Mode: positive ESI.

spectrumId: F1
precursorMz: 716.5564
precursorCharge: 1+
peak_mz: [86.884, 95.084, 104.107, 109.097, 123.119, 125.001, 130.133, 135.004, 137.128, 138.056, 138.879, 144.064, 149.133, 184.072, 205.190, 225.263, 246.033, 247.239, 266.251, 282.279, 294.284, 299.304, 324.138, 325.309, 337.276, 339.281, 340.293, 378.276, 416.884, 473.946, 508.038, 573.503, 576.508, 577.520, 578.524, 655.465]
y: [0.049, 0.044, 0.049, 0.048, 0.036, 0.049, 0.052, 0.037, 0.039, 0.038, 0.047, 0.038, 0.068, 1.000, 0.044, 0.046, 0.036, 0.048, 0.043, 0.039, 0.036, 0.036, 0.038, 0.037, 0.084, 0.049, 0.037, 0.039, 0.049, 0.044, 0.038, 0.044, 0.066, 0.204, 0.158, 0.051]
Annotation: Level 3: PC O-32:2 | C40H78NO7P | [M+H]+. Only the total of carbons and double bonds is known. Retention 483 s.
Annotated peaks: 95.084 = C7H11+; 104.107 = C5H14NO+; 149.133 = C11H17+; 576.508 = C33H71NO4P+; 577.520 = C37H69O4+; 578.524 = C33H73NO4P+

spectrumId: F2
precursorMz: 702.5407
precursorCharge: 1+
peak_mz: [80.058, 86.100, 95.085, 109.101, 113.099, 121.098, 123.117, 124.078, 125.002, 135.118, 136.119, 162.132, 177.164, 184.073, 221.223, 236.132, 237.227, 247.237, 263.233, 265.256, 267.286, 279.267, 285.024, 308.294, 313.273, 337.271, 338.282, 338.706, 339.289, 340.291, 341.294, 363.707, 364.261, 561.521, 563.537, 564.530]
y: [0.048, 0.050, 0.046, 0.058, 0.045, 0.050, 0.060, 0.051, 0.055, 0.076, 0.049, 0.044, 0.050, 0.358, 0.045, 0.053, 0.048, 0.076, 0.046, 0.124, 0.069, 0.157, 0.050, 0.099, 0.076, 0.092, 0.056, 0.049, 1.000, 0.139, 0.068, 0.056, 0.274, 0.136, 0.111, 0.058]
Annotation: Composition C39H77NO7P+; not identified further. Likely class: Glycerophospholipids. Estimated probability 1.00. Retention 789 s.
Annotated peaks: 95.085 = C7H11+; 109.101 = C8H13+; 123.117 = C9H15+; 177.164 = C13H21+; 279.267 = C19H35O+; 308.294 = C20H38NO+; 313.273 = C19H37O3+; 337.271 = C21H37O3+; 339.289 = C21H39O3+; 561.521 = C37H69O3+; 563.537 = C37H71O3+; 564.530 = C36H70NO3+

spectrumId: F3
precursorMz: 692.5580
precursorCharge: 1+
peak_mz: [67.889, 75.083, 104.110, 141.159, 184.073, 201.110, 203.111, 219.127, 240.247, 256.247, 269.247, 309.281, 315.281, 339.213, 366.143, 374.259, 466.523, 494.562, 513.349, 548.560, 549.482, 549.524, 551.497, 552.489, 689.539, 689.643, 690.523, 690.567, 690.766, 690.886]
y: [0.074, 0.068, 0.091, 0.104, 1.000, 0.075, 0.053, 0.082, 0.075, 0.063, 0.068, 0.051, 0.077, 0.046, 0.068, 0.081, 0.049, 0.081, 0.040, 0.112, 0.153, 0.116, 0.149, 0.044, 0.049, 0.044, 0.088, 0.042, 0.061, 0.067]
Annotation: [M+H]+ of PC O-30:0, C38H78NO7P (rule-based lipid annotation). Retention 626 s.
Annotated peaks: 201.110 = C10H17O4+; 269.247 = C17H33O2+; 494.562 = C34H72N+; 549.524 = C36H69O3+

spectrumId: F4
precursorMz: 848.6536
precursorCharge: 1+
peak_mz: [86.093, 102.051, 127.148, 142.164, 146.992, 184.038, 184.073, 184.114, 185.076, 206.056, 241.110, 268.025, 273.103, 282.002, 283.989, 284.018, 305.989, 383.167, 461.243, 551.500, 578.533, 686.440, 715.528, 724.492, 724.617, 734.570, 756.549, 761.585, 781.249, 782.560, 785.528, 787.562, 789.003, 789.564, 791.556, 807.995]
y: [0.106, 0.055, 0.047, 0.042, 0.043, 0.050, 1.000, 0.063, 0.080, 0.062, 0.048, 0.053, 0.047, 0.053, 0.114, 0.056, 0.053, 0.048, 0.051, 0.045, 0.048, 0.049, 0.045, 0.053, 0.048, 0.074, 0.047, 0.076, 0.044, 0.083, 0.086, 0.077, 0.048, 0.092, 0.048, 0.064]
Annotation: [M+H]+ of PC O-42:6, C50H90NO7P (rule-based lipid annotation). Retention 561 s.
Annotated peaks: 127.148 = C9H19+; 206.056 = C7H13NO4P+; 551.500 = C35H67O4+; 578.533 = C40H68NO+; 761.585 = C46H82O6P+ (loss of C4H9NO)

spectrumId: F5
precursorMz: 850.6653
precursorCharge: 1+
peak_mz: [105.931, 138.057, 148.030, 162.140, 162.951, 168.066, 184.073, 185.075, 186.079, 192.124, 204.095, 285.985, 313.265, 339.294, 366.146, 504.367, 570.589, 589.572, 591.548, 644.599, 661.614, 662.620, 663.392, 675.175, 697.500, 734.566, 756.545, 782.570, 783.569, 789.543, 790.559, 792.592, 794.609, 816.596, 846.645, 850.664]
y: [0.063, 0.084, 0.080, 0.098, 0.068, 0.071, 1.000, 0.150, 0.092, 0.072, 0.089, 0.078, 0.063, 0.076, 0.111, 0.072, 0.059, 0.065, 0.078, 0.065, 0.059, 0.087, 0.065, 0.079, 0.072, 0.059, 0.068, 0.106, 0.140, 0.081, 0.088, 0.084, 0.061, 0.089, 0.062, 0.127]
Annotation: [M+H]+ of PC O-42:5, C50H92NO7P (rule-based lipid annotation). Only the total of carbons and double bonds is known. Retention 523 s.
Annotated peaks: 168.066 = C8H10NO3+; 192.124 = C8H18NO4+; 589.572 = C43H73+; 644.599 = C42H78NO3+; 661.614 = C43H81O4+; 734.566 = C47H77NO3P+; 792.592 = C46H83NO7P+ (loss of C4H10); 794.609 = C46H85NO7P+ (loss of C4H8); 850.664 = precursor

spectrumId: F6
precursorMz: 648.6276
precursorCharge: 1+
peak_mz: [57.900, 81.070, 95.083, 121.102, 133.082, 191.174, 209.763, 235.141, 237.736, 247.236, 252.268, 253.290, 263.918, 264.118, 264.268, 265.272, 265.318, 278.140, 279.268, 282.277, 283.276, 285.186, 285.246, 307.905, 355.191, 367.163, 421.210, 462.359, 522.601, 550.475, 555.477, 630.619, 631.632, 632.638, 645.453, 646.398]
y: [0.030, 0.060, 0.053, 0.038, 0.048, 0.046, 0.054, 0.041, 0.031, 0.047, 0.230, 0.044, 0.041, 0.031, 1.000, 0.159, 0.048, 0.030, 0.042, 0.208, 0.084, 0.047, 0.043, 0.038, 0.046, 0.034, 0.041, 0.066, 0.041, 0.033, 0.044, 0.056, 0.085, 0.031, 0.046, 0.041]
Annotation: Fragments are those of a ceramide. Mass fits Cer 18:1;O2/24:1, C42H81NO3, as [M+H]+. Retention 596 s.
Annotated peaks: 81.070 = C6H9+; 252.268 = C17H34N+; 253.290 = C18H37+; 264.268 = C18H34N+; 279.268 = C19H35O+; 282.277 = C18H36NO+; 630.619 = C42H80NO2+ (loss of H2O)

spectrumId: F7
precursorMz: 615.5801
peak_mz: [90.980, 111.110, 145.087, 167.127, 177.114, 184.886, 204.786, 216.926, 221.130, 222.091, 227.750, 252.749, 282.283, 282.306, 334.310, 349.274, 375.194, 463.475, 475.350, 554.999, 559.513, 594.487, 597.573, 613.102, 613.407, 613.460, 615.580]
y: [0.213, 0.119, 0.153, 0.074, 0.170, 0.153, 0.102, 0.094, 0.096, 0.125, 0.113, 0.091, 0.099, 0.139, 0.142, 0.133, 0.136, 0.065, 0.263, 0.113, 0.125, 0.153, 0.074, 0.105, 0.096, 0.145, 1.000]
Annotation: Not annotated. Retention 694 s.

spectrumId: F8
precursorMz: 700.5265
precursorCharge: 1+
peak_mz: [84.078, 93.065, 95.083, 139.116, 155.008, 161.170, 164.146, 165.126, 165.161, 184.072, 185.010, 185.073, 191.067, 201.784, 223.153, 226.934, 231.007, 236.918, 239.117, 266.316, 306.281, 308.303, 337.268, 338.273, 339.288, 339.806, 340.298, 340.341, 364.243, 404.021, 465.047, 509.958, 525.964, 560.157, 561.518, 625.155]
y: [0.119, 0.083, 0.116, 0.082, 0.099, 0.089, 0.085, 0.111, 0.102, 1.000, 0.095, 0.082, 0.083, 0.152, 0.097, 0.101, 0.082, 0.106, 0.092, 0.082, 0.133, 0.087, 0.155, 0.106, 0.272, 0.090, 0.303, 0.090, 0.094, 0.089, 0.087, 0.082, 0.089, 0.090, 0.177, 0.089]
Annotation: Tentative composition C39H75NO7P+. Likely class: Glycerophospholipids. Estimated probability 0.57. Retention 395 s.
Annotated peaks: 165.126 = C11H17O+; 339.288 = C21H39O3+; 340.298 = C24H38N+

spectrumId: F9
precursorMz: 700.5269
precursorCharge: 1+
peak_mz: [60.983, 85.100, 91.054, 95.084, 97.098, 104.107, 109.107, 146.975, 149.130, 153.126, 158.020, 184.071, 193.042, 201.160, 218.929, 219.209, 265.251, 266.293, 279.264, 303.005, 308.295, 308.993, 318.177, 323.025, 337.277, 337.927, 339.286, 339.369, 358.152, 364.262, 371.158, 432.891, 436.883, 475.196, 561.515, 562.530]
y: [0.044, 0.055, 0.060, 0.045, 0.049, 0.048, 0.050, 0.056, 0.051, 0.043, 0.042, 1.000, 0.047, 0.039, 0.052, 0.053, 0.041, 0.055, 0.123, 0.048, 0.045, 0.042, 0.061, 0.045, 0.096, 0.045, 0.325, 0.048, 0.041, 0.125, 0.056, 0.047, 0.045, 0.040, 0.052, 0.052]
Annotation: Tentative composition C39H75NO7P+. Likely class: Glycerophospholipids. Estimated probability 0.64. Retention 399 s.
Annotated peaks: 85.100 = C6H13+; 91.054 = C7H7+; 95.084 = C7H11+; 104.107 = C5H14NO+; 153.126 = C10H17O+; 158.020 = C2H9NO5P+; 219.209 = C16H27+; 265.251 = C18H33O+; 308.295 = C20H38NO+; 339.286 = C21H39O3+; 371.158 = C18H28O6P+

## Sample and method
Instrument: maXis
Run type: blank
Study: 3D WinCF Tubes
